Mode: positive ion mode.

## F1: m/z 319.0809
+++, over 25%:
167.034 [C8H7O4+]
++, 5 to 25%:
147.044 [C9H7O2+],123.044 [C7H7O2+],165.055 [C9H9O3+],99.044 [C5H7O2+],168.037
+, up to 5%:
107.049 [C7H7O+],238.143,165.091,283.154,179.034,183.101,119.049,197.044
C16H15O7+; most likely C16H14O7 as [M+H]+. No structure assigned. Likely class: Flavonoids. (p = 0.99). Eluted at 2.8 min.
Structure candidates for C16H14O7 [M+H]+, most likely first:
- O=Cc1c(O)cc(O)c2c1OC(c1ccc(O)c(O)c1)C(O)C2, p=9%
- O=Cc1c(O)cc2c(c1O)CC(O)C(c1ccc(O)c(O)c1)O2, p=8%
- other, p=83%

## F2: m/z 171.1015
+++, over 25%:
97.102 [C7H13+ (C2H2O3 lost)],83.086 [C6H11+ (C3H4O3 lost)],125.096
++, 5 to 25%:
107.086 [C8H11+ (CH2O2 + H2O lost)],81.070 [C6H9+ (C3H6O3 lost)],79.055 [C6H7+ (C3H8O3 lost)],98.105,93.070 [C7H9+ (C2H6O3 lost)],83.050 [C5H7O+ (C4H8O2 lost)]
+, up to 5%:
84.089,111.081,135.080,126.100,101.096
The ion is C9H15O3+. (p = 1.00). Eluted at 2.8 min.

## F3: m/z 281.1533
+++, over 25%:
107.049 [C7H7O+],133.065 [C9H9O+],187.112 [C13H15O+ (C6H6O lost)],147.080 [C10H11O+]
++, 5 to 25%:
161.096 [C11H13O+],281.154 [C19H21O2+ precursor],108.053,99.044 [C5H7O2+],188.115,121.065 [C8H9O+],134.068
+, up to 5%:
145.065 [C10H9O+],165.091 [C10H13O2+],148.084
The ion is C19H21O2+. (p = 0.98). Eluted at 2.8 min.

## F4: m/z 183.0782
+++, over 25%:
98.985 [H4O4P+ (C6H12 lost)],127.015 [C2H8O4P+ (C4H8 lost)]
++, 5 to 25%:
155.047 [C4H12O4P+ (C2H4 lost)]
+, up to 5%:
123.044,95.050,123.080,183.078 [C6H16O4P+ precursor]
Triethyl phosphate, CCOP(=O)(OCC)OCC; C6H15O4P, [M+H]+. No standard was run. (p = 0.97). Eluted at 2.8 min.
Structure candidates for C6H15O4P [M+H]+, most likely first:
- Triethyl phosphate, CCOP(=O)(OCC)OCC, p=97%
- other, p=3%

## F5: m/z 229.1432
+++, over 25%:
109.101 [C8H13+],229.143 [C12H21O4+ precursor],184.170,173.117 [C9H17O3+ (C3H4O lost)]
++, 5 to 25%:
155.107 [C9H15O2+ (C3H6O2 lost)],119.086 [C9H11+],81.070 [C6H9+],95.086 [C7H11+],110.105,137.096 [C9H13O+ (C3H8O3 lost)],93.070 [C7H9+],99.045 [C5H7O2+],83.086 [C6H11+],111.081 [C7H11O+]
C12H21O4+; most likely C12H20O4 as [M+H]+. No structure assigned. (p = 0.97). Eluted at 2.9 min.

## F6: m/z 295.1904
+++, over 25%:
133.065 [C9H9O+],107.049 [C7H7O+],135.080,99.044 [C5H7O2+],95.086 [C7H11+]
++, 5 to 25%:
159.117 [C12H15+],125.096,109.065 [C7H9O+],107.086 [C8H11+],123.081,93.070 [C7H9+],153.091 [C9H13O2+],119.086 [C9H11+],137.096 [C9H13O+]
C17H27O4+; most likely C17H26O4 as [M+H]+. No structure assigned. (p = 0.98). Eluted at 2.8 min.

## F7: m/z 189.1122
+++, over 25%:
125.096,97.102 [C7H13+ (C2H4O4 lost)],189.112 [C9H17O4+ precursor],83.086 [C6H11+]
++, 5 to 25%:
107.086 [C8H11+ (CH6O4 lost)],133.101,126.100,81.070 [C6H9+],79.055 [C6H7+],98.105,135.080,171.101 [C9H15O3+ (H2O lost)],131.086,93.070 [C7H9+ (C2H8O4 lost)]
C9H17O4+; most likely C9H16O4 as [M+H]+. No structure assigned. (p = 0.94). Eluted at 2.8 min.
Structure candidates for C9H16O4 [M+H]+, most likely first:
- Azelaic acid, O=C(O)CCCCCCCC(=O)O, p=49%
- 3-ethylheptanedioic acid, CCC(CCCC(=O)O)CC(=O)O, p=3%
- 3,4-dimethylheptanedioic acid, CC(CCC(=O)O)C(C)CC(=O)O, p=3%
- other, p=45%

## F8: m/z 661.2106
+++, over 25%:
181.049 [C9H9O4+],177.055 [C10H9O3+]
++, 5 to 25%:
151.039 [C8H7O3+],182.053,301.107 [C17H17O5+],199.060 [C9H11O5+],149.060 [C9H9O2+],325.091 [C15H17O8+],273.112 [C16H17O4+]
+, up to 5%:
155.070,178.058,140.047,81.034,137.060
The ion is C32H37O15+. (p = 0.98). Eluted at 2.8 min.

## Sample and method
Listed for the study as a whole: Homo sapiens, environmental samples
Mass spectrometer: Orbitrap (Q-Exactive)
Study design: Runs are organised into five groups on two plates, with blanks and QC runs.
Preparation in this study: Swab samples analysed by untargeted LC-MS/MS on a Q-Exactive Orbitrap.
Material: swab
